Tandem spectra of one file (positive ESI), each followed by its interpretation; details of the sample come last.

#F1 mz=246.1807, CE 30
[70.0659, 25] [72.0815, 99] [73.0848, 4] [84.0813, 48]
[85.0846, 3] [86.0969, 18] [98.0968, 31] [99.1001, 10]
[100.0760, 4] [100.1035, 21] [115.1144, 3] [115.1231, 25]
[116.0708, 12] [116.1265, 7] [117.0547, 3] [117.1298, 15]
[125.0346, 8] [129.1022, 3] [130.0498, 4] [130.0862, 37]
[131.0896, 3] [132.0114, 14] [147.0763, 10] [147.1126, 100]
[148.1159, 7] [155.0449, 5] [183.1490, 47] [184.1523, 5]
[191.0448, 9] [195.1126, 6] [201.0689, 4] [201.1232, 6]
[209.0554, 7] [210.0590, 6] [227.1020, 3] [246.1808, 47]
Ion C11H24N3O3+, likely [M+H]+ of C11H23N3O3; structure open. Class: Carboxylic acids and derivatives. Confidence 0.97. Retention time: 7.0 min.
Annotated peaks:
- m/z 246.1808 precursor
- m/z 201.1232 C9H17N2O3+ (loss of C2H7N)
- m/z 183.1490 C10H19N2O+ (loss of CH5NO2)
- m/z 147.1126 C6H15N2O2+ (loss of C5H9NO)
- m/z 147.0763 C5H11N2O3+ (loss of C6H13N)
- m/z 130.0862 C6H12NO2+ (loss of C5H12N2O)
- m/z 125.0346 C5H5N2O2+ (loss of C6H19NO)
- m/z 116.0708 C5H10NO2+ (loss of C6H14N2O)
- m/z 115.1231 C6H15N2+ (loss of C5H9NO3)
- m/z 98.0968 C6H12N+ (loss of C5H12N2O3)
- m/z 86.0969 C5H12N+ (loss of C6H12N2O3)
- m/z 84.0813 C5H10N+ (loss of C6H14N2O3)
- m/z 72.0815 C4H10N+ (loss of C7H14N2O3)
- m/z 70.0659 C4H8N+ (loss of C7H16N2O3)

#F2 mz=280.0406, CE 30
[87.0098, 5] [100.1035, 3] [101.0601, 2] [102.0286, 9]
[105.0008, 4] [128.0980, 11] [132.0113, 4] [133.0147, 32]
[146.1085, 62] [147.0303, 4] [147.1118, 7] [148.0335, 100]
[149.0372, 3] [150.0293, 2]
No annotation. Retention time: 6.9 min.

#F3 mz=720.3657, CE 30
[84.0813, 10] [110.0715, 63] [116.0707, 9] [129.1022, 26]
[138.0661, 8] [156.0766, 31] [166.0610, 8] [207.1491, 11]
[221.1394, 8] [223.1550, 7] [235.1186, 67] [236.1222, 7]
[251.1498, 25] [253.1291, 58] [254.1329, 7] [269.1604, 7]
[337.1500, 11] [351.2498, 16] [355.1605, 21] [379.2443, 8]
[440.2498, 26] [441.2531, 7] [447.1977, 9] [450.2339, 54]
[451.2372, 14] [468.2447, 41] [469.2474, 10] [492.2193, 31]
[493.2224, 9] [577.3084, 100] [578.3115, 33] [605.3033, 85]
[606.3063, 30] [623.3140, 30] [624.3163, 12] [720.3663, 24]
Ion C32H50N9O10+, likely [M+H]+ of C32H49N9O10; structure open. Class: Polypeptides. Confidence 0.92. Retention time: 7.0 min.
Annotated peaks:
- m/z 720.3663 precursor
- m/z 623.3140 C27H43N8O9+ (loss of C5H7NO)
- m/z 605.3033 C27H41N8O8+ (loss of C5H9NO2)
- m/z 577.3084 C26H41N8O7+ (loss of C6H9NO3)
- m/z 207.1491 C12H19N2O+
- m/z 166.0610 C7H8N3O2+
- m/z 156.0766 C6H10N3O2+
- m/z 138.0661 C6H8N3O+
- m/z 129.1022 C6H13N2O+
- m/z 116.0707 C5H10NO2+
- m/z 110.0715 C5H8N3+
- m/z 84.0813 C5H10N+

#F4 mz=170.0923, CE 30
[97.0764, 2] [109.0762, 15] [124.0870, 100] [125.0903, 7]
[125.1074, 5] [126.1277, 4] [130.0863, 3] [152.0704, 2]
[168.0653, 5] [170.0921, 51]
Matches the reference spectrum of 1-Methyl-L-histidine. Formula C7H11N3O2, ion [M+H]+, structure Cn1cnc(CC(N)C(=O)O)c1. The spectrum does not separate it from 3-methylhistidine (Cn1cncc1CC(N)C(=O)O). Retention time: 7.0 min.
Annotated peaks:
- m/z 170.0921 precursor
- m/z 124.0870 C6H10N3+ (loss of CH2O2)
- m/z 109.0762 C6H9N2+ (loss of CH3NO2)
- m/z 97.0764 C5H9N2+ (loss of C2H3NO2)

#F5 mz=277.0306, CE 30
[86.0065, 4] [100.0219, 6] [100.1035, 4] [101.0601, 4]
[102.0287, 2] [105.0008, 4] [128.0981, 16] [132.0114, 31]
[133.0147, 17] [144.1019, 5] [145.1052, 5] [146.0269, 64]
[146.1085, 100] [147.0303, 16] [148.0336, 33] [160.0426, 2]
Unassigned. Retention time: 7.2 min.

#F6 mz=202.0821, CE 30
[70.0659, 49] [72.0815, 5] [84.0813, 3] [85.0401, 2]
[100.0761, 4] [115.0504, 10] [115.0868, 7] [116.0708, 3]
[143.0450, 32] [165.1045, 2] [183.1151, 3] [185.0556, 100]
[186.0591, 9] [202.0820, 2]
The ion is C7H12N3O4+. Confidence 1.00. Retention time: 7.1 min.
Annotated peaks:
- m/z 202.0820 precursor
- m/z 185.0556 C7H9N2O4+ (loss of NH3)
- m/z 143.0450 C5H7N2O3+ (loss of C2H5NO)
- m/z 115.0868 C5H11N2O+ (loss of C2HNO3)
- m/z 115.0504 C4H7N2O2+ (loss of C3H5NO2)
- m/z 100.0761 C5H10NO+ (loss of C2H2N2O3)
- m/z 72.0815 C4H10N+ (loss of C3H2N2O4)
- m/z 70.0659 C4H8N+ (loss of C3H4N2O4)

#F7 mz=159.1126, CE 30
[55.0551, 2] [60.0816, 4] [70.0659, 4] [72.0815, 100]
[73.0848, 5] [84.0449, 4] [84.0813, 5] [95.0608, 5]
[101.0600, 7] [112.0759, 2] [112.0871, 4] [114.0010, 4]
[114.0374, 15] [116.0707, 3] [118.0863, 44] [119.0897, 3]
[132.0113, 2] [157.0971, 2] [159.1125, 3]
The ion is C7H15N2O2+. Class: Carboxylic acids and derivatives. Confidence 1.00. Retention time: 7.0 min.
Annotated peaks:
- m/z 159.1125 precursor
- m/z 118.0863 C5H12NO2+ (loss of C2H3N)
- m/z 101.0600 C5H9O2+ (loss of C2H6N2)
- m/z 95.0608 C5H7N2+ (loss of C2H8O2)
- m/z 84.0813 C5H10N+ (loss of C2H5NO2)
- m/z 84.0449 C4H6NO+ (loss of C3H9NO)
- m/z 72.0815 C4H10N+ (loss of C3H5NO2)
- m/z 70.0659 C4H8N+ (loss of C3H7NO2)
- m/z 60.0816 C3H10N+ (loss of C4H5NO2)

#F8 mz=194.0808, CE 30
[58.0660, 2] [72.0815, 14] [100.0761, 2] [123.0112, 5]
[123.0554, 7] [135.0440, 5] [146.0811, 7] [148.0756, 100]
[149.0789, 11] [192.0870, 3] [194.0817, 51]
The ion is C10H12NO3+. Confidence 0.99. Retention time: 7.0 min.
Annotated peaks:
- m/z 194.0817 precursor
- m/z 148.0756 C9H10NO+ (loss of CH2O2)
- m/z 135.0440 C8H7O2+ (loss of C2H5NO)

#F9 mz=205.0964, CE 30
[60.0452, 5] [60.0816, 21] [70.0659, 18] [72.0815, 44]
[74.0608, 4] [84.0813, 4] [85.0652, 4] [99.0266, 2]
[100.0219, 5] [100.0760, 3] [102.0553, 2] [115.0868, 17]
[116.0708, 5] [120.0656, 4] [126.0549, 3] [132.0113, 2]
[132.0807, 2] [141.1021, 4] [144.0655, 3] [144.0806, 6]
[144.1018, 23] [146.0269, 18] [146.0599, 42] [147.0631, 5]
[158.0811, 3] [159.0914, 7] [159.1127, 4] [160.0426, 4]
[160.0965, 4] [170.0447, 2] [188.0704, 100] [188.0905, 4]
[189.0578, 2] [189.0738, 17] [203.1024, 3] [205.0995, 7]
The ion is C11H13N2O2+. Confidence 0.99. Retention time: 7.0 min.
Annotated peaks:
- m/z 205.0995 precursor
- m/z 188.0704 C11H10NO2+ (loss of NH3)
- m/z 159.0914 C10H11N2+ (loss of CH2O2)
- m/z 146.0599 C9H8NO+ (loss of C2H5NO)
- m/z 144.0806 C10H10N+ (loss of CH3NO2)
- m/z 116.0708 C5H10NO2+ (loss of C6H3N)
- m/z 85.0652 C5H9O+ (loss of C6H4N2O)
- m/z 70.0659 C4H8N+ (loss of C7H5NO2)
- m/z 60.0452 C2H6NO+ (loss of C9H7NO)
Chance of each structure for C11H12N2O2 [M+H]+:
- Tryptophan, NC(Cc1c[nH]c2ccccc12)C(=O)O: 0.25
- other: 0.75

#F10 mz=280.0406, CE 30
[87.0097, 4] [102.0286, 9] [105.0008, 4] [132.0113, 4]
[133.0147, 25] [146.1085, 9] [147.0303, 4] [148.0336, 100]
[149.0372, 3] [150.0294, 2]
Not annotated. Retention time: 7.3 min.

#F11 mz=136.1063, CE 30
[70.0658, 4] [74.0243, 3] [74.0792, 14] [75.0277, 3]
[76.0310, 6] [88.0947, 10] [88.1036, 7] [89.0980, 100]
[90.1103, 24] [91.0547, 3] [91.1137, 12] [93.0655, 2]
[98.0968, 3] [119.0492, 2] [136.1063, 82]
Unknown. Retention time: 7.0 min.

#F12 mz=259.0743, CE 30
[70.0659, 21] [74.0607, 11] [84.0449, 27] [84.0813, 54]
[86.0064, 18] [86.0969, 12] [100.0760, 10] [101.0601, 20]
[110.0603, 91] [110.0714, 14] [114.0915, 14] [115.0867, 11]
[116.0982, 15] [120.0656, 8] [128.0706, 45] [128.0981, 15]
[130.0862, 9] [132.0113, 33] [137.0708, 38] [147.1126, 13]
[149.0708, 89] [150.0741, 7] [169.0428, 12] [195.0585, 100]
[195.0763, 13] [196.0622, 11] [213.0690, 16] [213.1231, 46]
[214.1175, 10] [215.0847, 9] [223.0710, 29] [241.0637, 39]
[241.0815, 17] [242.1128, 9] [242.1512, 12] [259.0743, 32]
Ion formula probably C10H15N2O4S+. Confidence 0.82. Retention time: 7.1 min.
Annotated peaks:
- m/z 259.0743 precursor
- m/z 241.0637 C10H13N2O3S+ (loss of H2O)
- m/z 223.0710 C10H11N2O4+ (loss of H4S)
- m/z 215.0847 C9H15N2O2S+ (loss of CO2)
- m/z 213.0690 C9H13N2O2S+ (loss of CH2O2)
- m/z 195.0763 C9H11N2O3+ (loss of CH4OS)
- m/z 195.0585 C9H11N2OS+ (loss of CH2O2 + H2O)
- m/z 169.0428 C7H9N2OS+ (loss of C3H6O3)
- m/z 149.0708 C8H9N2O+ (loss of C2H6O3S)
- m/z 137.0708 C7H9N2O+ (loss of C3H6O3S)
- m/z 132.0113 C4H6NO2S+ (loss of C6H9NO2)
- m/z 130.0862 C6H12NO2+ (loss of C4H3NO2S)
- m/z 128.0706 C6H10NO2+ (loss of C4H5NO2S)
- m/z 120.0656 C4H10NO3+ (loss of C6H5NOS)
- m/z 115.0867 C5H11N2O+ (loss of C5H4O3S)
- m/z 114.0915 C6H12NO+ (loss of C4H3NO3S)
- m/z 110.0603 C6H8NO+ (loss of C4H7NO3S)
- m/z 101.0601 C5H9O2+ (loss of C5H6N2O2S)
- m/z 100.0760 C5H10NO+ (loss of C5H5NO3S)
- m/z 86.0969 C5H12N+ (loss of C5H3NO4S)
- m/z 86.0064 C3H4NS+ (loss of C7H11NO4)
- m/z 84.0813 C5H10N+ (loss of C5H5NO4S)
- m/z 84.0449 C4H6NO+ (loss of C6H9NO3S)
- m/z 74.0607 C3H8NO+ (loss of C7H7NO3S)
- m/z 70.0659 C4H8N+ (loss of C6H7NO4S)

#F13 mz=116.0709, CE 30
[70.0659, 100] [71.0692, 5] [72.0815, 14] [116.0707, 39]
The ion is C5H10NO2+. Class: Carboxylic acids and derivatives. Possibly formed in the source. Confidence 1.00. Retention time: 7.1 min.
Annotated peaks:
- m/z 116.0707 precursor
- m/z 72.0815 C4H10N+ (loss of CO2)
- m/z 70.0659 C4H8N+ (loss of CH2O2)

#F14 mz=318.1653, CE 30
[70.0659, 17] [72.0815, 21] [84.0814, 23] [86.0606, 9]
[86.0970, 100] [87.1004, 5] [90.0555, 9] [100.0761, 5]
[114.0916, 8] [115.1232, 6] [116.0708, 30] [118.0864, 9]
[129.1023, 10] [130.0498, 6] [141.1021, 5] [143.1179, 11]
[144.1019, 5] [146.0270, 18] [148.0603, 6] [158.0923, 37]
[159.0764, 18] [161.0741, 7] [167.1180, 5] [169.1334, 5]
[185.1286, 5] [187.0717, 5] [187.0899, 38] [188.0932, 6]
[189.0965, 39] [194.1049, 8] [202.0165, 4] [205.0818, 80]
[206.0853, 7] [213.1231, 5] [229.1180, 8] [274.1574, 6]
Ion C13H24N3O6+, likely [M+H]+ of C13H23N3O6; structure open. Confidence 0.96. Retention time: 7.2 min.
Annotated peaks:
- m/z 229.1180 C10H17N2O4+ (loss of C3H7NO2)
- m/z 213.1231 C10H17N2O3+ (loss of C3H7NO3)
- m/z 205.0818 C7H13N2O5+ (loss of C6H11NO)
- m/z 187.0717 C7H11N2O4+ (loss of C6H13NO2)
- m/z 185.1286 C9H17N2O2+ (loss of C4H7NO4)
- m/z 169.1334 C9H17N2O+ (loss of C4H7NO5)
- m/z 167.1180 C9H15N2O+ (loss of C4H9NO5)
- m/z 159.0764 C6H11N2O3+ (loss of C7H13NO3)
- m/z 158.0923 C6H12N3O2+ (loss of C7H12O4)
- m/z 148.0603 C5H10NO4+ (loss of C8H14N2O2)
- m/z 144.1019 C7H14NO2+ (loss of C6H10N2O4)
- m/z 143.1179 C7H15N2O+ (loss of C6H9NO5)
- m/z 141.1021 C7H13N2O+ (loss of C6H11NO5)
- m/z 130.0498 C5H8NO3+ (loss of C8H16N2O3)
- m/z 129.1023 C6H13N2O+ (loss of C7H11NO5)
- m/z 118.0864 C5H12NO2+
- m/z 116.0708 C5H10NO2+
- m/z 115.1232 C6H15N2+
- m/z 114.0916 C6H12NO+
- m/z 100.0761 C5H10NO+
- m/z 90.0555 C3H8NO2+
- m/z 86.0970 C5H12N+
- m/z 86.0606 C4H8NO+
- m/z 84.0814 C5H10N+
- m/z 72.0815 C4H10N+
- m/z 70.0659 C4H8N+

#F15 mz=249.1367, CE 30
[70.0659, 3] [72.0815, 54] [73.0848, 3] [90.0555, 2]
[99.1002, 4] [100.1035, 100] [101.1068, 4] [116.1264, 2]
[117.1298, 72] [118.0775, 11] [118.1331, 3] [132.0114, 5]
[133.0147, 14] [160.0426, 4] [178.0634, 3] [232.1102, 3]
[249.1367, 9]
Unassigned. Retention time: 7.2 min.

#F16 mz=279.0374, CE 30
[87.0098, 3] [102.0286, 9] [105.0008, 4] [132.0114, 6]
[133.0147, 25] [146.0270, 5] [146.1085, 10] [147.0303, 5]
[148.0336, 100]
No confident match or formula. Retention time: 7.1 min.

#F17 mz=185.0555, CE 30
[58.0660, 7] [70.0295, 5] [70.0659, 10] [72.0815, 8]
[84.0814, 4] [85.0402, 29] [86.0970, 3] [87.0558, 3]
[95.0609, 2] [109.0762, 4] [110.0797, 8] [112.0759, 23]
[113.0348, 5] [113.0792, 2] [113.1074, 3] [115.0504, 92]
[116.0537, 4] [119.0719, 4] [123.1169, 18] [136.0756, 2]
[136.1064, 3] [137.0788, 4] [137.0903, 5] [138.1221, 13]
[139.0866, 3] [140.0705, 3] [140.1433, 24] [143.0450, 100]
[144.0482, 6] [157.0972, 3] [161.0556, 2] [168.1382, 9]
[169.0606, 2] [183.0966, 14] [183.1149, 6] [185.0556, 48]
The ion is C7H9N2O4+. Confidence 0.97. Retention time: 7.3 min.
Annotated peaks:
- m/z 185.0556 precursor
- m/z 143.0450 C5H7N2O3+ (loss of C2H2O)
- m/z 115.0504 C4H7N2O2+ (loss of C3H2O2)
- m/z 113.0348 C4H5N2O2+ (loss of C3H4O2)
- m/z 85.0402 C3H5N2O+ (loss of C4H4O3)
- m/z 70.0659 C4H8N+ (loss of C3HNO4)
- m/z 70.0295 C3H4NO+ (loss of C4H5NO3)

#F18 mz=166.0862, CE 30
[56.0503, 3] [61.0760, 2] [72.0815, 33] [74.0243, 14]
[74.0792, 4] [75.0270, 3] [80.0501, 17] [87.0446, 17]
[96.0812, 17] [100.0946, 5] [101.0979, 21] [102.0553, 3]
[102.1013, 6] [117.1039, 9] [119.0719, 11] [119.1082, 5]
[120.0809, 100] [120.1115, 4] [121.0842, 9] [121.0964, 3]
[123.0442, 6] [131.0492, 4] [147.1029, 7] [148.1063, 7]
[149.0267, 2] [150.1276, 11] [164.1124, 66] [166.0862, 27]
The ion is C9H12NO2+. Confidence 0.99. Retention time: 7.3 min.
Annotated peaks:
- m/z 166.0862 precursor
- m/z 123.0442 C7H7O2+ (loss of C2H5N)
- m/z 120.0809 C8H10N+ (loss of CH2O2)
- m/z 96.0812 C6H10N+ (loss of C3H2O2)
- m/z 87.0446 C4H7O2+ (loss of C5H5N)
- m/z 80.0501 C5H6N+ (loss of C4H6O2)
- m/z 74.0243 C2H4NO2+ (loss of C7H8)
Chance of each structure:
- Cinnamic acid, O=C(O)C=Cc1ccccc1 as [M+NH4]+: 0.21
- Phenylalanine, NC(Cc1ccccc1)C(=O)O as [M+H]+: 0.06
- other: 0.73

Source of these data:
Source: Mus musculus gut microbiota
Mass spectrometer: Thermo Q Exactive Orbitrap
Run details: material: culture medium of fecal microbiota; treatment: 13C-inulin; method: HILIC positive mode; time: 24 h; dose: 4 g/L; matrix: Media
Title: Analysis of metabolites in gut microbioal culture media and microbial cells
